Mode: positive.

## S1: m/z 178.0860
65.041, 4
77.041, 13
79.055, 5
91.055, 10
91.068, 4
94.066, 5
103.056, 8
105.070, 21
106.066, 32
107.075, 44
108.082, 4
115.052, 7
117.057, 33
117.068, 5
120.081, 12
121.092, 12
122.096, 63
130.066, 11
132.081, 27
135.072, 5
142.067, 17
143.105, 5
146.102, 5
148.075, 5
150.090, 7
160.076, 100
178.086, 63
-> Ion C10H12NO2+, likely [M+H]+ of C10H11NO2; structure open. Confidence 0.96. Eluted at 0.5 min.
Annotated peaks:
  79.055 = C6H7+
  91.055 = C7H7+
  94.066 = C6H8N+
  105.070 = C8H9+
  106.066 = C7H8N+
  117.057 = C8H7N+•
  120.081 = C8H10N+
  122.096 = C8H12N+
  130.066 = C9H8N+
  132.081 = C9H10N+
  160.076 = C10H10NO+
  178.086 = C10H12NO2+ precursor

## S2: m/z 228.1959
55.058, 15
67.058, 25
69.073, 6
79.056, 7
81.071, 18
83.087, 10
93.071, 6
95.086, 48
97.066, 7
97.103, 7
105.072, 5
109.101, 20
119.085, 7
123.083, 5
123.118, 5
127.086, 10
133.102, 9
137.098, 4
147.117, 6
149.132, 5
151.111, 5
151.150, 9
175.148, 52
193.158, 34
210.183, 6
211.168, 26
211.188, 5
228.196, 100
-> The ion is C13H26NO2+. Likely class: Fatty Acyls. Confidence 1.00. Eluted at 0.6 min.
Annotated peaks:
  95.086 = C7H11+
  109.101 = C8H13+
  123.118 = C9H15+
  133.102 = C10H13+
  147.117 = C11H15+
  149.132 = C11H17+
  151.111 = C10H15O+
  175.148 = C13H19+
  193.158 = C13H21O+
  228.196 = C13H26NO2+ precursor

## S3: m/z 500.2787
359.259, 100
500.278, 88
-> [M+H]+ of LPE 20:5, C25H42NO7P (rule-based lipid annotation). The chain is known only by its carbons and double bonds. Eluted at 1.0 min.
Annotated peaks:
  359.259 = C23H35O3+
  500.278 = C25H43NO7P+ precursor

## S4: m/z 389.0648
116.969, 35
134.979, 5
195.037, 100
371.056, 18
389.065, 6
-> Not annotated. Eluted at 1.0 min.

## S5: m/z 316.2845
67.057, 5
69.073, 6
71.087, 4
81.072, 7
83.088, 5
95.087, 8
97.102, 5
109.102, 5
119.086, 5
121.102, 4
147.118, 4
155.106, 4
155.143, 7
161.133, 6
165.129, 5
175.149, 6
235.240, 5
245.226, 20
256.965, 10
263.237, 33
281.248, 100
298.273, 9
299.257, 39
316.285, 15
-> Ion C18H38NO3+, likely [M+NH4]+ of C18H34O3; structure open. Likely class: Fatty Acyls. Confidence 0.97. Eluted at 1.1 min.
Annotated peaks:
  97.102 = C7H13+
  109.102 = C8H13+
  119.086 = C9H11+
  121.102 = C9H13+
  147.118 = C11H15+
  155.106 = C9H15O2+
  155.143 = C10H19O+
  161.133 = C12H17+
  165.129 = C11H17O+
  245.226 = C18H29+
  263.237 = C18H31O+
  281.248 = C18H33O2+
  298.273 = C18H36NO2+
  316.285 = C18H38NO3+ precursor
Ranked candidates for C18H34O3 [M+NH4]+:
  10-Oxooctadecanoic acid, CCCCCCCCC(=O)CCCCCCCCC(=O)O 0.19
  FA 18:1+1O, CCCCCCCCC1OC1CCCCCCCC(=O)O 0.13
  9-Oxooctadecanoic acid, CCCCCCCCCC(=O)CCCCCCCC(=O)O 0.10
  8-oxo-octadecanoic acid, CCCCCCCCCCC(=O)CCCCCCC(=O)O 0.03
  12-Oxooctadecanoic acid, CCCCCCC(=O)CCCCCCCCCCC(=O)O 0.03
  not listed 0.52

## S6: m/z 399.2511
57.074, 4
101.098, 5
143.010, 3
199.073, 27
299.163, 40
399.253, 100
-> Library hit: Tri(butoxyethyl)phosphate; C18H39O7P; [M+H]+; CCCCOCCOP(=O)(OCCOCCCC)OCCOCCCC. Stereochemistry is not determined. Eluted at 1.1 min.
Annotated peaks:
  143.010 = C2H8O5P+
  199.073 = C6H16O5P+
  299.163 = C12H28O6P+
  399.253 = C18H40O7P+ precursor

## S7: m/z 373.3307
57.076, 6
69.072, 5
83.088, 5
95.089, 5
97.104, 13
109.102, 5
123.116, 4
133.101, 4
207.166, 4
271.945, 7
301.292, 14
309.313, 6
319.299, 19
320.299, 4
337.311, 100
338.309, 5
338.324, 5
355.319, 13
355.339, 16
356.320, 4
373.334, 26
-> Ion C22H45O4+, likely [M+H]+ of C22H44O4; structure open. Confidence 0.96. Eluted at 1.2 min.
Annotated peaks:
  109.102 = C8H13+
  133.101 = C10H13+
  319.299 = C22H39O+
  337.311 = C22H41O2+
  373.334 = C22H45O4+ precursor
Ranked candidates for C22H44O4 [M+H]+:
  11,14-dihydroxydocosanoic acid, CCCCCCCCC(O)CCC(O)CCCCCCCCCC(=O)O 0.27
  10,13-dihydroxydocosanoic acid, CCCCCCCCCC(O)CCC(O)CCCCCCCCC(=O)O 0.15
  12,15-dihydroxydocosanoic acid, CCCCCCCC(O)CCC(O)CCCCCCCCCCC(=O)O 0.09
  13,14-dihydroxy-docosanoic acid, CCCCCCCCC(O)C(O)CCCCCCCCCCCC(=O)O 0.05
  not listed 0.44

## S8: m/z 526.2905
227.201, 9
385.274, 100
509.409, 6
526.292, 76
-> LPE 22:6, C27H44NO7P, [M+H]+; lysophosphatidylethanolamine by its class-specific fragments. Eluted at 1.2 min.
Annotated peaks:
  227.201 = C14H27O2+
  385.274 = C25H37O3+
  526.292 = C27H45NO7P+ precursor

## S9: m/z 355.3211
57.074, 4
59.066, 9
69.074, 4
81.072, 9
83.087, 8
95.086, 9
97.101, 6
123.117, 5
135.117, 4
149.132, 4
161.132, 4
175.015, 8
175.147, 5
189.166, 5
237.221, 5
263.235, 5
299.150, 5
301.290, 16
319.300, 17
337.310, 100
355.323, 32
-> The ion is C22H43O3+. Confidence 0.99. Eluted at 1.2 min.
Annotated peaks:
  95.086 = C7H11+
  97.101 = C7H13+
  123.117 = C9H15+
  135.117 = C10H15+
  237.221 = C16H29O+
  301.290 = C22H37+
  319.300 = C22H39O+
  337.310 = C22H41O2+
  355.323 = C22H43O3+ precursor

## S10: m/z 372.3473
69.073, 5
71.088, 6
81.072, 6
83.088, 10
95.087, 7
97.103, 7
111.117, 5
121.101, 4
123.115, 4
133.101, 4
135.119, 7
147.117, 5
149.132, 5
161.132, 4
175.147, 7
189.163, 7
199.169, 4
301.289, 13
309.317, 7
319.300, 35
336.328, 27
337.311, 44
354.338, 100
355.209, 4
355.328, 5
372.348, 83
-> Ion C22H46NO3+, likely [M+H]+ of C22H45NO3; structure open. Confidence 0.89. Eluted at 1.3 min.
Annotated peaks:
  111.117 = C8H15+
  121.101 = C9H13+
  133.101 = C10H13+
  147.117 = C11H15+
  149.132 = C11H17+
  161.132 = C12H17+
  189.163 = C14H21+
  199.169 = C12H23O2+
  301.289 = C22H37+
  309.317 = C21H41O+
  319.300 = C22H39O+
  336.328 = C22H42NO+
  337.311 = C22H41O2+
  354.338 = C22H44NO2+
  372.348 = C22H46NO3+ precursor

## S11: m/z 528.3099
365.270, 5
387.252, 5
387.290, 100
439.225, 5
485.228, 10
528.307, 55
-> Lipid: LPE 22:5 (C27H46NO7P, [M+H]+). Eluted at 1.3 min.
Annotated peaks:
  365.270 = C22H37O4+
  387.252 = C17H40O7P+
  387.290 = C25H39O3+
  439.225 = C23H36O6P+
  528.307 = C27H47NO7P+ precursor

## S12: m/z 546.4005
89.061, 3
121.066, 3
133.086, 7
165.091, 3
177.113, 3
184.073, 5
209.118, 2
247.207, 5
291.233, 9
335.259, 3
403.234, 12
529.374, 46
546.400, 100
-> Ion C29H56NO8+, likely [M+NH4]+ of C29H52O8; structure open. Confidence 0.99. Eluted at 1.3 min.
Annotated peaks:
  121.066 = C8H9O+
  165.091 = C10H13O2+
  184.073 = C9H12O4+•
  209.118 = C12H17O3+
  247.207 = C17H27O+
  291.233 = C19H31O2+
  403.234 = C20H35O8+
  529.374 = C29H53O8+
  546.400 = C29H56NO8+ precursor
Ranked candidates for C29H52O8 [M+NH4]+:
  CCCCCCC(C)(C)c1ccc(OCCOCCOCCOCCOCCOCCOCCO)cc1 0.31
  CCCCCCCCCc1ccc(OCCOCCOCCOCCOCCOCCOCCO)cc1 0.15
  CCC(C)CCC(CC)c1ccc(OCCOCCOCCOCCOCCOCCOCCO)cc1 0.05
  CC(C)CCCCCCc1ccc(OCCOCCOCCOCCOCCOCCOCCO)cc1 0.04
  not listed 0.45

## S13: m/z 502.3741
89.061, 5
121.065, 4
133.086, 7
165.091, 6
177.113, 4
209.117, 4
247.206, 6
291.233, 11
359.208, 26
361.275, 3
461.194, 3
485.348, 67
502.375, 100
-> Ion C27H52NO7+, likely [M+NH4]+ of C27H48O7; structure open. Confidence 0.90. Eluted at 1.4 min.
Annotated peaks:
  121.065 = C8H9O+
  165.091 = C10H13O2+
  209.117 = C12H17O3+
  247.206 = C17H27O+
  359.208 = C18H31O7+
  485.348 = C27H49O7+
  502.375 = C27H52NO7+ precursor
Ranked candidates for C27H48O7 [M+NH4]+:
  CCCCCCC(C)(C)c1ccc(OCCOCCOCCOCCOCCOCCO)cc1 0.13
  CCCCCCCCCc1ccc(OCCOCCOCCOCCOCCOCCO)cc1 0.12
  not listed 0.75

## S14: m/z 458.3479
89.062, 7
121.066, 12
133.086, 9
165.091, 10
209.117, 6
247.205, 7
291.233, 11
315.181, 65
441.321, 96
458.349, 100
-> Ion C25H48NO6+, likely [M+NH4]+ of C25H44O6; structure open. Likely class: Benzene and substituted derivatives. Confidence 0.99. Eluted at 1.5 min.
Annotated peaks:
  121.066 = C8H9O+
  165.091 = C10H13O2+
  209.117 = C12H17O3+
  315.181 = C16H27O6+
  441.321 = C25H45O6+
  458.349 = C25H48NO6+ precursor
Ranked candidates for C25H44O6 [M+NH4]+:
  CCCCCCC(C)(C)c1ccc(OCCOCCOCCOCCOCCO)cc1 0.50
  CCCCCCCCCc1ccc(OCCOCCOCCOCCOCCO)cc1 0.06
  CCC(C)CCC(CC)c1ccc(OCCOCCOCCOCCOCCO)cc1 0.04
  CCCCCC(C)(CC)c1ccc(OCCOCCOCCOCCOCCO)cc1 0.04
  not listed 0.36

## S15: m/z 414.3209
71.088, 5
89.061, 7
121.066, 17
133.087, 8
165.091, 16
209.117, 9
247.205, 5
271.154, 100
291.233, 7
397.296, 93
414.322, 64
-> The ion is C23H44NO5+. Confidence 1.00. Eluted at 1.5 min.
Annotated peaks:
  121.066 = C8H9O+
  165.091 = C10H13O2+
  209.117 = C12H17O3+
  271.154 = C14H23O5+
  397.296 = C23H41O5+
  414.322 = C23H44NO5+ precursor

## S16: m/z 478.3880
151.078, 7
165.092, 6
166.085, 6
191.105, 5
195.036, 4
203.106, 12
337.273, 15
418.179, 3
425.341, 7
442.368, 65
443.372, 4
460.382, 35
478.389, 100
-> The ion is C29H52NO4+. Confidence 0.92. Eluted at 1.5 min.
Annotated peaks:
  165.092 = C10H13O2+
  203.106 = C13H15O2+
  337.273 = C21H37O3+
  425.341 = C29H45O2+
  442.368 = C29H48NO2+
  460.382 = C29H50NO3+
  478.389 = C29H52NO4+ precursor

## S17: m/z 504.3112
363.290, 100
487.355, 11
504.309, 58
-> Lipid: LPE 20:3 (C25H46NO7P, [M+H]+). Double-bond position and branching are not determined. Eluted at 1.5 min.
Annotated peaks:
  363.290 = C23H39O3+
  504.309 = C25H47NO7P+ precursor

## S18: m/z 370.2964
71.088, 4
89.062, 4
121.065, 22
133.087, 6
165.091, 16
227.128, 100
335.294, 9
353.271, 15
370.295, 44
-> Ion C21H40NO4+, likely [M+NH4]+ of C21H36O4; structure open. Confidence 0.95. Eluted at 1.5 min.
Annotated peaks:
  121.065 = C8H9O+
  165.091 = C10H13O2+
  227.128 = C12H19O4+
  353.271 = C21H37O4+
  370.295 = C21H40NO4+ precursor
Ranked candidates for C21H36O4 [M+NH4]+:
  CCCCCCC(C)(C)c1ccc(OCCOCCOCCO)cc1 0.29
  not listed 0.71

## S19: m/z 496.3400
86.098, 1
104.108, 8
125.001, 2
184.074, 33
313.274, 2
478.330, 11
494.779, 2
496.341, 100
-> Lipid: LPC 16:0 (C24H50NO7P, [M+H]+). Branching and the place of the chain on the backbone are not determined. Eluted at 1.6 min.
Annotated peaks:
  125.001 = C2H6O4P+
  184.074 = C5H15NO4P+
  313.274 = C19H37O3+
  478.330 = C24H49NO6P+
  496.341 = C24H51NO7P+ precursor

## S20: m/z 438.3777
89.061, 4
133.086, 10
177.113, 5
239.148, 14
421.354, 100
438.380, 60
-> Ion C23H52NO6+, likely [M+NH4]+ of C23H48O6; structure open. Confidence 0.96. Eluted at 1.6 min.
Annotated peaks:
  239.148 = C10H23O6+
  421.354 = C23H49O6+
  438.380 = C23H52NO6+ precursor
Ranked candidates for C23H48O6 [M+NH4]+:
  2-[2-[2-[2-(2-tridecoxyethoxy)ethoxy]ethoxy]ethoxy]ethanol, CCCCCCCCCCCCCOCCOCCOCCOCCOCCO 0.13
  CC(C)CCCCCCCCCCOCCOCCOCCOCCOCCO 0.09
  CCCCCCCCCCC(C)COCCOCCOCCOCCOCCO (in silico) 0.03
  not listed 0.75

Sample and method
Sample origin: Homo sapiens
Material: white subcutaneous adipose tissue
Method: QTOF positive mode
Project: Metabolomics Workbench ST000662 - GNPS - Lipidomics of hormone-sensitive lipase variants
Tags: Metabolomics Workbench, ST000662, MS analysis
